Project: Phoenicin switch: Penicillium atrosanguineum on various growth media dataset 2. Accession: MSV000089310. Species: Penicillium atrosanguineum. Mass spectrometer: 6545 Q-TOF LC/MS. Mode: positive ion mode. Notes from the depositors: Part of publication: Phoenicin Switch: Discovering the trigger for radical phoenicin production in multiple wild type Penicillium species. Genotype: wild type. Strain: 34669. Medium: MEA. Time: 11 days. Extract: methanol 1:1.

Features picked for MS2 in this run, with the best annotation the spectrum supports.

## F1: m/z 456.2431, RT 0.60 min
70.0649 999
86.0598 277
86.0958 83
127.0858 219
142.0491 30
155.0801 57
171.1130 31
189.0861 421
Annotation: Ion formula C20H34N5O7+; adduct and structure open. (p = 0.94).
Peak formulas, by exact mass: 70.0649: C4H8N+; 86.0598: C4H8NO+; 86.0958: C5H12N+; 127.0858: C6H11N2O+; 155.0801: C7H11N2O2+; 189.0861: C7H13N2O4+

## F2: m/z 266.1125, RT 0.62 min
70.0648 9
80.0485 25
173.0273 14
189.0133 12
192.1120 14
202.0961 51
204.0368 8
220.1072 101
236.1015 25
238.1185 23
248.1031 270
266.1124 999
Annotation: C12H16N3O4+; most likely C12H15N3O4 as [M+H]+. No structure assigned. (p = 0.75).
Peak formulas, by exact mass: 80.0485: C5H6N+; 192.1120: C10H14N3O+ (C2H2O3 lost); 202.0961: C11H12N3O+ (CH2O2 + H2O lost); 220.1072: C11H14N3O2+ (CH2O2 lost); 236.1015: C11H14N3O3+ (CH2O lost); 238.1185: C11H16N3O3+ (CO lost); 248.1031: C12H14N3O3+ (H2O lost); 266.1124: C12H16N3O4+ precursor

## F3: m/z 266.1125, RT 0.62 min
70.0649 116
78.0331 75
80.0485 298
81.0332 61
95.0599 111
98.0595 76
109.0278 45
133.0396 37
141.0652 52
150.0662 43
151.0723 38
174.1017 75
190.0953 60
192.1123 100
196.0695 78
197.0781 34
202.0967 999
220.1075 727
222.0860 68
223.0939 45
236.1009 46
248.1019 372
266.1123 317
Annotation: C12H16N3O4+; most likely C12H15N3O4 as [M+H]+. No structure assigned. Class: Carboxylic acids and derivatives. (p = 0.98).
Peak formulas, by exact mass: 70.0649: C4H8N+; 78.0331: C5H4N+; 80.0485: C5H6N+; 81.0332: C5H5O+; 95.0599: C5H7N2+; 98.0595: C5H8NO+; 109.0278: C6H5O2+; 141.0652: C6H9N2O2+; 150.0662: C7H8N3O+; 174.1017: C10H12N3+ (C2H4O4 lost); 190.0953: C10H12N3O+ (C2H4O3 lost); 192.1123: C10H14N3O+ (C2H2O3 lost); 196.0695: C8H10N3O3+ (C4H6O lost); 202.0967: C11H12N3O+ (CH2O2 + H2O lost); 220.1075: C11H14N3O2+ (CH2O2 lost); 222.0860: C10H12N3O3+ (C2H4O lost); 236.1009: C11H14N3O3+ (CH2O lost); 248.1019: C12H14N3O3+ (H2O lost); 266.1123: C12H16N3O4+ precursor

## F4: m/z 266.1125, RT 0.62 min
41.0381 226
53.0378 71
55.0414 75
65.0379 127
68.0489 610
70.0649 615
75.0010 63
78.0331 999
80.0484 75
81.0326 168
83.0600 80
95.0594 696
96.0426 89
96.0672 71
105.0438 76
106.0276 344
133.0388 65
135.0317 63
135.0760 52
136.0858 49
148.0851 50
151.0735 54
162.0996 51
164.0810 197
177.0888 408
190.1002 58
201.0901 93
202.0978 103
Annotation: C12H16N3O4+; most likely C12H15N3O4 as [M+H]+. No structure assigned. (p = 0.91).
Peak formulas, by exact mass: 41.0381: C3H5+; 53.0378: C4H5+; 65.0379: C5H5+; 68.0489: C4H6N+; 70.0649: C4H8N+; 78.0331: C5H4N+; 80.0484: C5H6N+; 81.0326: C5H5O+; 83.0600: C4H7N2+; 95.0594: C5H7N2+; 96.0426: C5H6NO+; 105.0438: C6H5N2+; 106.0276: C6H4NO+; 133.0388: C7H5N2O+; 135.0760: C4H11N2O3+; 136.0858: C7H10N3+; 148.0851: C8H10N3+; 164.0810: C8H10N3O+; 202.0978: C11H12N3O+ (CH2O2 + H2O lost)
Possible structures for C12H15N3O4 [M+H]+ (probability): CC#Cc1cn(C2CC(O)C(CO)O2)c(=O)nc1N (0.10); not listed (0.90)

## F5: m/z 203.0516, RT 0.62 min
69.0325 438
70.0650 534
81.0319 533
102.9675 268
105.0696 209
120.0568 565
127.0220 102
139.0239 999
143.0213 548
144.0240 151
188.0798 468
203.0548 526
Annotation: Unassigned.

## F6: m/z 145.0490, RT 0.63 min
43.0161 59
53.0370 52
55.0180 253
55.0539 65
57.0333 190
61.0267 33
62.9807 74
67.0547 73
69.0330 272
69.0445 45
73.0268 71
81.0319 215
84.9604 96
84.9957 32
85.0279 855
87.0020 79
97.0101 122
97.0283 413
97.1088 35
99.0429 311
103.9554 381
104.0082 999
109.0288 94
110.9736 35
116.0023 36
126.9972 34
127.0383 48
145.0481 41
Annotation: Ion formula C6H9O4+; adduct and structure open. (p = 0.99).
Peak formulas, by exact mass: 43.0161: C2H3O+; 53.0370: C4H5+ (C2H4O4 lost); 55.0180: C3H3O+ (C3H6O3 lost); 55.0539: C4H7+ (C2H2O4 lost); 57.0333: C3H5O+ (C3H4O3 lost); 67.0547: C5H7+ (CH2O4 lost); 69.0330: C4H5O+ (C2H4O3 lost); 73.0268: C3H5O2+ (C3H4O2 lost); 81.0319: C5H5O+ (CH2O2 + H2O lost); 85.0279: C4H5O2+ (C2H4O2 lost); 97.0283: C5H5O2+ (CH4O2 lost); 99.0429: C5H7O2+ (CH2O2 lost); 109.0288: C6H5O2+ (2 H2O lost); 127.0383: C6H7O3+ (H2O lost); 145.0481: C6H9O4+ precursor

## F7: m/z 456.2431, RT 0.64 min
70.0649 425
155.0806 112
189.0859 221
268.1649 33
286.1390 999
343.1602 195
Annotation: C20H34N5O7+; most likely C20H33N5O7 as [M+H]+. No structure assigned. Class: Polypeptides. (p = 0.91).
Peak formulas, by exact mass: 70.0649: C4H8N+; 155.0806: C7H11N2O2+; 189.0859: C7H13N2O4+; 286.1390: C12H20N3O5+

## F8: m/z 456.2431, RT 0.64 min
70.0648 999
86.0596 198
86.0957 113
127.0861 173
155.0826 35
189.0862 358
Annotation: Ion formula C20H34N5O7+; adduct and structure open. Class: Polypeptides. (p = 0.94).
Peak formulas, by exact mass: 70.0648: C4H8N+; 86.0596: C4H8NO+; 86.0957: C5H12N+; 127.0861: C6H11N2O+; 189.0862: C7H13N2O4+

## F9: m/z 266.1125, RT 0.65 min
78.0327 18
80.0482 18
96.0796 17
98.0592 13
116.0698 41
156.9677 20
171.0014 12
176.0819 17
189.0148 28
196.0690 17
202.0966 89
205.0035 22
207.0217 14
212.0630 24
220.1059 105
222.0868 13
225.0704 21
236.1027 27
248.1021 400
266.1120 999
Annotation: C12H16N3O4+; most likely C12H15N3O4 as [M+H]+. No structure assigned. (p = 0.73).
Peak formulas, by exact mass: 78.0327: C5H4N+; 80.0482: C5H6N+; 96.0796: C6H10N+; 116.0698: C5H10NO2+; 176.0819: C9H10N3O+ (C3H6O3 lost); 196.0690: C8H10N3O3+ (C4H6O lost); 202.0966: C11H12N3O+ (CH2O2 + H2O lost); 220.1059: C11H14N3O2+ (CH2O2 lost); 236.1027: C11H14N3O3+ (CH2O lost); 248.1021: C12H14N3O3+ (H2O lost); 266.1120: C12H16N3O4+ precursor

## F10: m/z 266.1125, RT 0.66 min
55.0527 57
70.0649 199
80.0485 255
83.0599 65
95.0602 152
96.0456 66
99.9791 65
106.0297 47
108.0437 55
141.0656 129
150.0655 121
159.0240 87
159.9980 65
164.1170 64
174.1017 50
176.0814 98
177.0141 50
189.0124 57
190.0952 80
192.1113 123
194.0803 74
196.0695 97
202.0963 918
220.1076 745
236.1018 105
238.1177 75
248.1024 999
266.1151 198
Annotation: C12H16N3O4+; most likely C12H15N3O4 as [M+H]+. No structure assigned. (p = 0.74).
Peak formulas, by exact mass: 55.0527: C4H7+; 70.0649: C4H8N+; 80.0485: C5H6N+; 83.0599: C4H7N2+; 95.0602: C5H7N2+; 96.0456: C5H6NO+; 106.0297: C6H4NO+; 108.0437: C6H6NO+; 141.0656: C6H9N2O2+; 150.0655: C7H8N3O+; 164.1170: C9H14N3+; 174.1017: C10H12N3+ (C2H4O4 lost); 176.0814: C9H10N3O+ (C3H6O3 lost); 190.0952: C10H12N3O+ (C2H4O3 lost); 192.1113: C10H14N3O+ (C2H2O3 lost); 194.0803: C10H12NO3+ (C2H4N2O lost); 196.0695: C8H10N3O3+ (C4H6O lost); 202.0963: C11H12N3O+ (CH2O2 + H2O lost); 220.1076: C11H14N3O2+ (CH2O2 lost); 236.1018: C11H14N3O3+ (CH2O lost); 238.1177: C11H16N3O3+ (CO lost); 248.1024: C12H14N3O3+ (H2O lost); 266.1151: C12H16N3O4+ precursor

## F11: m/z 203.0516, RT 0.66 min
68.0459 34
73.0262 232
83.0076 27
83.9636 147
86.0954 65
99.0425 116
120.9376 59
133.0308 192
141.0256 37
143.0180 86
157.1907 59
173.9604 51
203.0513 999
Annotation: Unknown.

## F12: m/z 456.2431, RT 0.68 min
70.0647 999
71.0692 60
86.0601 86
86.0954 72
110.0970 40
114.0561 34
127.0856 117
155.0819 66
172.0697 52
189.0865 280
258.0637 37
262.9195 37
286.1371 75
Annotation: C20H34N5O7+; most likely C20H33N5O7 as [M+H]+. No structure assigned. Class: Polypeptides. (p = 0.90).
Peak formulas, by exact mass: 70.0647: C4H8N+; 86.0601: C4H8NO+; 86.0954: C5H12N+; 110.0970: C7H12N+; 127.0856: C6H11N2O+; 155.0819: C7H11N2O2+; 172.0697: C6H10N3O3+; 189.0865: C7H13N2O4+

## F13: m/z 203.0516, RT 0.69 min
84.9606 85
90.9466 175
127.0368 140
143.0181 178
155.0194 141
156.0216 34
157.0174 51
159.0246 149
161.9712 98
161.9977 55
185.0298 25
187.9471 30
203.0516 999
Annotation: Unknown.

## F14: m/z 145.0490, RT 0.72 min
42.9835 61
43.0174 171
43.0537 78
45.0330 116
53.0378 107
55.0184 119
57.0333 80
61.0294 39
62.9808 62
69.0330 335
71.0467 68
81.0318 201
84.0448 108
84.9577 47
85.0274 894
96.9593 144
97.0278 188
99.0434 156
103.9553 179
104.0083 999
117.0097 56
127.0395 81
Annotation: Ion formula C6H9O4+; adduct and structure open. (p = 0.99).
Peak formulas, by exact mass: 43.0174: C2H3O+; 43.0537: C3H7+; 45.0330: C2H5O+; 53.0378: C4H5+ (C2H4O4 lost); 55.0184: C3H3O+ (C3H6O3 lost); 57.0333: C3H5O+ (C3H4O3 lost); 69.0330: C4H5O+ (C2H4O3 lost); 81.0318: C5H5O+ (CH2O2 + H2O lost); 85.0274: C4H5O2+ (C2H4O2 lost); 97.0278: C5H5O2+ (CH4O2 lost); 99.0434: C5H7O2+ (CH2O2 lost); 127.0395: C6H7O3+ (H2O lost)

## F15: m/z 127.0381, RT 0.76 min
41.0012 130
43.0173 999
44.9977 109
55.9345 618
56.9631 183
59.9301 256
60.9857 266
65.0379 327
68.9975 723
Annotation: Ion formula C6H7O3+; adduct and structure open. (p = 0.99).
Peak formulas, by exact mass: 41.0012: C2HO+ (C4H6O2 lost); 43.0173: C2H3O+ (C4H4O2 lost); 44.9977: CHO2+ (C5H6O lost); 65.0379: C5H5+ (CH2O3 lost); 68.9975: C3HO2+ (C3H6O lost)

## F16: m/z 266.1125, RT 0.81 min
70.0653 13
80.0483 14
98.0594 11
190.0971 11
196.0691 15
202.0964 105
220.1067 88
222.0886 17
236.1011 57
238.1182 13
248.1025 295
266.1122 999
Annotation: C12H16N3O4+; most likely C12H15N3O4 as [M+H]+. No structure assigned. (p = 0.77).
Peak formulas, by exact mass: 70.0653: C4H8N+; 80.0483: C5H6N+; 196.0691: C8H10N3O3+ (C4H6O lost); 202.0964: C11H12N3O+ (CH2O2 + H2O lost); 220.1067: C11H14N3O2+ (CH2O2 lost); 236.1011: C11H14N3O3+ (CH2O lost); 238.1182: C11H16N3O3+ (CO lost); 248.1025: C12H14N3O3+ (H2O lost); 266.1122: C12H16N3O4+ precursor

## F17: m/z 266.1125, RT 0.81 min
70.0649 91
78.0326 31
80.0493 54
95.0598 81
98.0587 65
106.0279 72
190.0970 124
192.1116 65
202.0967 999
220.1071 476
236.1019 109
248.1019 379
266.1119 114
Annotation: C12H16N3O4+; most likely C12H15N3O4 as [M+H]+. No structure assigned. Class: Carboxylic acids and derivatives. (p = 0.98).
Peak formulas, by exact mass: 70.0649: C4H8N+; 80.0493: C5H6N+; 95.0598: C5H7N2+; 98.0587: C5H8NO+; 106.0279: C6H4NO+; 190.0970: C10H12N3O+ (C2H4O3 lost); 192.1116: C10H14N3O+ (C2H2O3 lost); 202.0967: C11H12N3O+ (CH2O2 + H2O lost); 220.1071: C11H14N3O2+ (CH2O2 lost); 236.1019: C11H14N3O3+ (CH2O lost); 248.1019: C12H14N3O3+ (H2O lost); 266.1119: C12H16N3O4+ precursor

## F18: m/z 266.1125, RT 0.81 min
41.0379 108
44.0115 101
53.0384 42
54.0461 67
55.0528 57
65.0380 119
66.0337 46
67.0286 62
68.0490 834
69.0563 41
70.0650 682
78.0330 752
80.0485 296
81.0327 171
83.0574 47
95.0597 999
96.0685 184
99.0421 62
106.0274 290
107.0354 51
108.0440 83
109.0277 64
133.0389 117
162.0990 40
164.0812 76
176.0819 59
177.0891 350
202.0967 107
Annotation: C12H16N3O4+; most likely C12H15N3O4 as [M+H]+. No structure assigned. (p = 0.92).
Peak formulas, by exact mass: 41.0379: C3H5+; 44.0115: CH2NO+; 53.0384: C4H5+; 55.0528: C4H7+; 65.0380: C5H5+; 66.0337: C4H4N+; 67.0286: C3H3N2+; 68.0490: C4H6N+; 70.0650: C4H8N+; 78.0330: C5H4N+; 80.0485: C5H6N+; 81.0327: C5H5O+; 95.0597: C5H7N2+; 106.0274: C6H4NO+; 107.0354: C3H7O4+; 108.0440: C6H6NO+; 109.0277: C6H5O2+; 133.0389: C7H5N2O+; 164.0812: C8H10N3O+; 176.0819: C9H10N3O+ (C3H6O3 lost); 202.0967: C11H12N3O+ (CH2O2 + H2O lost)
Possible structures for C12H15N3O4 [M+H]+ (probability): CC#Cc1cn(C2CC(O)C(CO)O2)c(=O)nc1N (0.10); not listed (0.90)

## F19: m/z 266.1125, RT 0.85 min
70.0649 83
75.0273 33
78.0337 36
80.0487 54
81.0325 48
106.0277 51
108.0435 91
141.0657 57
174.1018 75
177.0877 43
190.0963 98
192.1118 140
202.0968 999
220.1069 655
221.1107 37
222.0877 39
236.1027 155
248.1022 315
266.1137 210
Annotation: C12H16N3O4+; most likely C12H15N3O4 as [M+H]+. No structure assigned. (p = 0.97).
Peak formulas, by exact mass: 70.0649: C4H8N+; 80.0487: C5H6N+; 81.0325: C5H5O+; 106.0277: C6H4NO+; 108.0435: C6H6NO+; 141.0657: C6H9N2O2+; 174.1018: C10H12N3+ (C2H4O4 lost); 177.0877: C6H13N2O4+ (C6H3N lost); 190.0963: C10H12N3O+ (C2H4O3 lost); 192.1118: C10H14N3O+ (C2H2O3 lost); 202.0968: C11H12N3O+ (CH2O2 + H2O lost); 220.1069: C11H14N3O2+ (CH2O2 lost); 236.1027: C11H14N3O3+ (CH2O lost); 248.1022: C12H14N3O3+ (H2O lost); 266.1137: C12H16N3O4+ precursor

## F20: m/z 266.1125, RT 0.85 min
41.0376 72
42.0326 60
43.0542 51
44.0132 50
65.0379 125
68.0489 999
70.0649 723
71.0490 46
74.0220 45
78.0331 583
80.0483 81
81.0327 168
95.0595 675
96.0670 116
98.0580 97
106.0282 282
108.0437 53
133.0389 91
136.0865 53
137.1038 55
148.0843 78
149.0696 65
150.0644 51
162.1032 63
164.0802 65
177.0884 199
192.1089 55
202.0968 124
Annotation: C12H16N3O4+; most likely C12H15N3O4 as [M+H]+. No structure assigned. (p = 0.92).
Peak formulas, by exact mass: 41.0376: C3H5+; 42.0326: C2H4N+; 43.0542: C3H7+; 44.0132: CH2NO+; 65.0379: C5H5+; 68.0489: C4H6N+; 70.0649: C4H8N+; 71.0490: C4H7O+; 74.0220: C2H4NO2+; 78.0331: C5H4N+; 80.0483: C5H6N+; 81.0327: C5H5O+; 95.0595: C5H7N2+; 98.0580: C5H8NO+; 106.0282: C6H4NO+; 108.0437: C6H6NO+; 133.0389: C7H5N2O+; 136.0865: C7H10N3+; 149.0696: C8H9N2O+; 150.0644: C7H8N3O+; 162.1032: C9H12N3+; 164.0802: C8H10N3O+; 177.0884: C6H13N2O4+ (C6H3N lost); 202.0968: C11H12N3O+ (CH2O2 + H2O lost)
Possible structures for C12H15N3O4 [M+H]+ (probability): CC#Cc1cn(C2CC(O)C(CO)O2)c(=O)nc1N (0.10); not listed (0.90)
